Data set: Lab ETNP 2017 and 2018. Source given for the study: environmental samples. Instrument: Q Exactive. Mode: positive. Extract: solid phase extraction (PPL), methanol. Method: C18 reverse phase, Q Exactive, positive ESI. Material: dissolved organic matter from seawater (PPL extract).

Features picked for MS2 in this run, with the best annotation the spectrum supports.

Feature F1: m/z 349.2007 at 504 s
(107.0856 94) [C8H11+] (119.0855 111) [C9H11+] (121.1013 106) [C9H13+]
(133.1013 134) [C10H13+] (145.1013 115) [C11H13+] (157.1015 141) [C12H13+]
(159.1173 119) [C12H15+] (183.1169 121) [C14H15+] (187.1124 93) [C13H15O+]
(201.1275 101) [C14H17O+] (229.1222 103) [C15H17O2+] (243.1378 112) [C16H19O2+]
(271.1692 161) [C18H23O2+ (C2H6O3 lost)] (285.1493 105) [C18H21O3+ (C2H8O2 lost)] (285.1848 216) [C19H25O2+ (CH2O2 + H2O lost)]
(289.1433 95) [C17H21O4+ (C3H8O lost)] (303.1595 128) [C18H23O4+ (C2H6O lost)] (303.1959 112) [C19H27O3+ (CH2O2 lost)]
(313.1801 299) [C20H25O3+ (2 H2O lost)] (331.1535 169) (331.1903 347) [C20H27O4+ (H2O lost)]
(349.1995 999) [C20H29O5+ (precursor)]
Which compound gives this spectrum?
The ion is C20H29O5+.

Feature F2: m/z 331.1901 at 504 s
(81.0703 135) [C6H9+] (85.1013 211) [C6H13+] (95.0854 152) [C7H11+]
(107.0857 147) [C8H11+] (109.1013 114) [C8H13+] (113.0959 216) [C7H13O+]
(119.0853 143) [C9H11+] (121.1013 193) [C9H13+] (147.1168 129) [C11H15+]
(149.0965 115) [C10H13O+] (159.1170 121) [C12H15+] (225.1275 113) [C16H17O+]
(253.1222 115) [C17H17O2+ (C3H10O2 lost)] (267.1747 165) [C19H23O+ (CH2O2 + H2O lost)] (271.1694 111) [C18H23O2+ (C2H4O2 lost)]
(277.2165 201) (285.1488 119) [C18H21O3+ (C2H6O lost)] (285.1855 220) [C19H25O2+ (CH2O2 lost)]
(295.2271 255) (313.1436 147) (313.1801 357) [C20H25O3+ (H2O lost)]
(331.1895 999) [C20H27O4+ (precursor)]
What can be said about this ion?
The ion is C20H27O4+.

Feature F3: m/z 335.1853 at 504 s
(95.0855 248) [C7H11+] (107.0854 240) [C8H11+] (109.1012 296) [C8H13+]
(119.0852 216) [C9H11+] (121.1012 342) [C9H13+] (133.1012 247) [C10H13+]
(145.1010 375) [C11H13+] (157.1011 211) [C12H13+] (159.1169 383) [C12H15+]
(161.1325 193) [C12H17+] (173.1324 263) [C13H17+] (187.1482 350) [C14H19+]
(203.1792 252) [C15H23+] (243.2109 999) (271.1698 359) [C18H23O2+ (CH2O2 + H2O lost)]
(271.2061 556) (289.1801 317) [C18H25O3+ (CH2O2 lost)] (289.2166 540)
(299.1651 250) [C19H23O3+ (2 H2O lost)] (307.2276 250) (317.1747 450) [C19H25O4+ (H2O lost)]
(335.1850 546) [C19H27O5+ (precursor)]
Best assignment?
The ion is C19H27O5+.

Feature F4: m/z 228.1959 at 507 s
(81.0700 435) [C6H9+] (83.0856 353) [C6H11+] (91.0544 67) [C7H7+]
(93.0698 120) [C7H9+] (95.0855 999) [C7H11+] (97.0648 80) [C6H9O+]
(97.1012 320) [C7H13+] (105.0699 94) [C8H9+] (107.0857 93) [C8H11+]
(109.1012 652) [C8H13+] (111.0803 114) [C7H11O+] (119.0857 212) [C9H11+]
(123.1167 94) [C9H15+] (133.1012 198) [C10H13+ (C3H13NO2 lost)] (137.0961 122)
(147.1168 124) [C11H15+ (C2H11NO2 lost)] (149.1324 92) [C11H17+ (C2H9NO2 lost)] (151.1479 112) [C11H19+ (C2H7NO2 lost)]
(175.1482 737) [C13H19+ (2 H2O + NH3 lost)] (193.1586 290) [C13H21O+ (H2O + NH3 lost)] (211.1698 70) [C13H23O2+ (NH3 lost)]
(228.1962 129) [C13H26NO2+ (precursor)]
Which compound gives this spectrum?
The ion is C13H26NO2+.

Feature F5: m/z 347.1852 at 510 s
(95.0855 89) [C7H11+] (105.0702 84) [C8H9+] (107.0856 112) [C8H11+]
(119.0853 100) [C9H11+] (121.1013 103) [C9H13+] (123.0806 88) [C8H11O+]
(145.1013 97) [C11H13+] (157.1015 125) [C12H13+] (171.1163 141) [C13H15+]
(199.1120 86) [C14H15O+] (223.1483 95) [C17H19+] (227.1430 102) [C16H19O+]
(241.1224 113) [C16H17O2+] (241.1598 99) (255.1753 108) [C18H23O+ (C2H4O4 lost)]
(269.1534 139) [C18H21O2+ (C2H6O3 lost)] (283.1698 162) [C19H23O2+ (CH2O2 + H2O lost)] (287.1634 105) [C18H23O3+ (C2H4O2 lost)]
(301.1802 242) [C19H25O3+ (CH2O2 lost)] (311.1635 146) [C20H23O3+ (2 H2O lost)] (329.1748 344) [C20H25O4+ (H2O lost)]
(347.1841 999) [C20H27O5+ (precursor)]
What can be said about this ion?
The ion is C20H27O5+.

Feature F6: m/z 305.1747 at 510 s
(105.0701 178) [C8H9+] (107.0858 167) [C8H11+] (119.0855 246) [C9H11+]
(145.1015 198) [C11H13+] (157.1014 246) [C12H13+] (159.1174 218) [C12H15+]
(171.1168 241) [C13H15+] (173.0958 164) [C12H13O+] (173.1324 198)
(175.1121 181) [C12H15O+] (185.0964 195) [C13H13O+] (185.1329 185) [C14H17+]
(187.1116 202) [C13H15O+] (213.1271 164) [C15H17O+ (C3H8O3 lost)] (227.1427 276) [C16H19O+ (C2H6O3 lost)]
(241.1587 307) [C17H21O+ (CH2O2 + H2O lost)] (245.1537 246) [C16H21O2+ (C2H4O2 lost)] (259.1695 438) [C17H23O2+ (CH2O2 lost)]
(269.1529 185) [C18H21O2+ (2 H2O lost)] (287.1647 784) [C18H23O3+ (H2O lost)] (287.2006 175)
(305.1746 999) [C18H25O4+ (precursor)]
What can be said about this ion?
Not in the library, but it fragments like parthenolide (C=C1C(=O)OC2C1CCC(C)=CCCC1(C)OC21) offset by +56.0262 = +C3H4O. 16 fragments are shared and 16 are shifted. Ion C18H25O4+, neutral C18H24O4. The scaffold is a hypothesis.

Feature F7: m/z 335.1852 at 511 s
(105.0700 205) [C8H9+] (107.0856 218) [C8H11+] (109.1012 232) [C8H13+]
(119.0858 221) [C9H11+] (121.1011 230) [C9H13+] (133.1011 258) [C10H13+]
(145.1011 269) [C11H13+] (147.1169 237) [C11H15+] (157.1013 231) [C12H13+]
(159.1167 272) [C12H15+] (187.1482 227) [C14H19+] (215.1434 246) [C15H19O+]
(243.2107 389) (271.1690 429) [C18H23O2+ (CH2O2 + H2O lost)] (271.2056 219)
(289.1798 340) [C18H25O3+ (CH2O2 lost)] (289.2154 213) (299.1644 278) [C19H23O3+ (2 H2O lost)]
(317.1380 218) (317.1750 699) [C19H25O4+ (H2O lost)] (317.2119 262)
(335.1846 999) [C19H27O5+ (precursor)]
Best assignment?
The ion is C19H27O5+.

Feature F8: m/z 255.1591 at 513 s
(95.0856 56) [C7H11+] (109.1012 184) [C8H13+] (125.0961 44) [C8H13O+]
(135.0804 54) [C9H11O+] (137.0961 63) [C9H13O+] (139.0753 137) [C8H11O2+]
(149.1325 125) [C11H17+] (151.1481 116) [C11H19+] (167.1431 92) [C11H19O+ (C3H4O3 lost)]
(191.1433 41) [C13H19O+ (CH2O2 + H2O lost)] (193.1586 42) [C13H21O+ (CH2O3 lost)] (195.1380 999) [C12H19O2+ (C2H4O2 lost)]
(255.1589 115) [C14H23O4+ (precursor)]
Which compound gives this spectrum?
The ion is C14H23O4+.
